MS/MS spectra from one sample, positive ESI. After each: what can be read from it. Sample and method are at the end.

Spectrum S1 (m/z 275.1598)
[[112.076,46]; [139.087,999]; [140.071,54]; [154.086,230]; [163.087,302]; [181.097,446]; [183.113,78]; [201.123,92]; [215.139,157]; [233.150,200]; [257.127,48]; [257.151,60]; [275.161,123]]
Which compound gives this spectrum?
Fragment formulas: 181.097 C9H13N2O2+, 139.087 C7H11N2O+. Composition C12H23N2O5+; not identified further. Elutes at 1.8 min.

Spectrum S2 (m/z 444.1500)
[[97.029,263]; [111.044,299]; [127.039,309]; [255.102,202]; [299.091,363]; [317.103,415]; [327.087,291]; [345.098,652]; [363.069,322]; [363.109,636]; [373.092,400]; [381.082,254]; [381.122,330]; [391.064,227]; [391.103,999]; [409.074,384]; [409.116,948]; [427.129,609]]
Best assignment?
C19H26NO11+; most likely C19H22O11 as [M+NH4]+. No structure assigned. Elutes at 1.9 min.

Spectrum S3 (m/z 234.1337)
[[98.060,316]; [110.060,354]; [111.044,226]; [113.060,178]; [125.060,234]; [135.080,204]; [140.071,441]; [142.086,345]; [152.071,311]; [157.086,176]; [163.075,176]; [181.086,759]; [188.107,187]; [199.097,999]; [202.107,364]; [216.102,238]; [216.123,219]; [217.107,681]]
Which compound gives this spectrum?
Assigned ions: 217.107 C10H17O5+, 202.107 C9H16NO4+, 199.097 C10H15O4+, 181.086 C10H13O3+, 140.071 C7H10NO2+, 110.060 C6H8NO+. Composition C10H20NO5+; not identified further. Elutes at 1.9 min.

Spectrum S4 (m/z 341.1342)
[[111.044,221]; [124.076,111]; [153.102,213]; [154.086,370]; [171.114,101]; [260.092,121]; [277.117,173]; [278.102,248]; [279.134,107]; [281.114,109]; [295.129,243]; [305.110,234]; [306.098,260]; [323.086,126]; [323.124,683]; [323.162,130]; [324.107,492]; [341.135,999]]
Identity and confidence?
Composition C15H21N2O7+; not identified further. Elutes at 1.9 min.

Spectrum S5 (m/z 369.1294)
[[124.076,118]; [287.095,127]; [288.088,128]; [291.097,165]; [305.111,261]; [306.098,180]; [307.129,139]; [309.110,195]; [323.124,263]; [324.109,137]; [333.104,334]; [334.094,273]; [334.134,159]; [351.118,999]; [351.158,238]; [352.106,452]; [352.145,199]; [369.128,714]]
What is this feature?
Peaks explained: 351.118 C16H19N2O7+, 323.124 C15H19N2O6+, 306.098 C15H16NO6+. Composition C16H21N2O8+; not identified further. Elutes at 1.9 min.

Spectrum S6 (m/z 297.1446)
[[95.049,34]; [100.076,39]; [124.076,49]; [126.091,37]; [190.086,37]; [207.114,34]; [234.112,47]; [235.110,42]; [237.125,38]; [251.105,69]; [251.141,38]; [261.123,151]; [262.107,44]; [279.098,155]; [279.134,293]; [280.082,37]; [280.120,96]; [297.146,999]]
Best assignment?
Composition C14H21N2O5+; not identified further. Elutes at 1.9 min.

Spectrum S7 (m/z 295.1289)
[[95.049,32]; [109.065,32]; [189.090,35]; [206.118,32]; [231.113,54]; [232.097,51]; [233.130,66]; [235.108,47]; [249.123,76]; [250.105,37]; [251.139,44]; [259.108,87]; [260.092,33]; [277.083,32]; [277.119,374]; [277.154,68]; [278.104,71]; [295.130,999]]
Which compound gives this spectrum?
Composition C14H19N2O5+; not identified further. Elutes at 1.9 min.

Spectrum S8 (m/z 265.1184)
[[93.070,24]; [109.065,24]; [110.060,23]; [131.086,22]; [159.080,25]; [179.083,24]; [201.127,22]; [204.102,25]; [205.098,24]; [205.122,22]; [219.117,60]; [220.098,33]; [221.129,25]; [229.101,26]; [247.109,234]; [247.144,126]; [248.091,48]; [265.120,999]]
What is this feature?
Composition C13H17N2O4+; not identified further. Elutes at 1.9 min.

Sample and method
Source given for the study: environmental samples
Mass spectrometer: Q Exactive
Study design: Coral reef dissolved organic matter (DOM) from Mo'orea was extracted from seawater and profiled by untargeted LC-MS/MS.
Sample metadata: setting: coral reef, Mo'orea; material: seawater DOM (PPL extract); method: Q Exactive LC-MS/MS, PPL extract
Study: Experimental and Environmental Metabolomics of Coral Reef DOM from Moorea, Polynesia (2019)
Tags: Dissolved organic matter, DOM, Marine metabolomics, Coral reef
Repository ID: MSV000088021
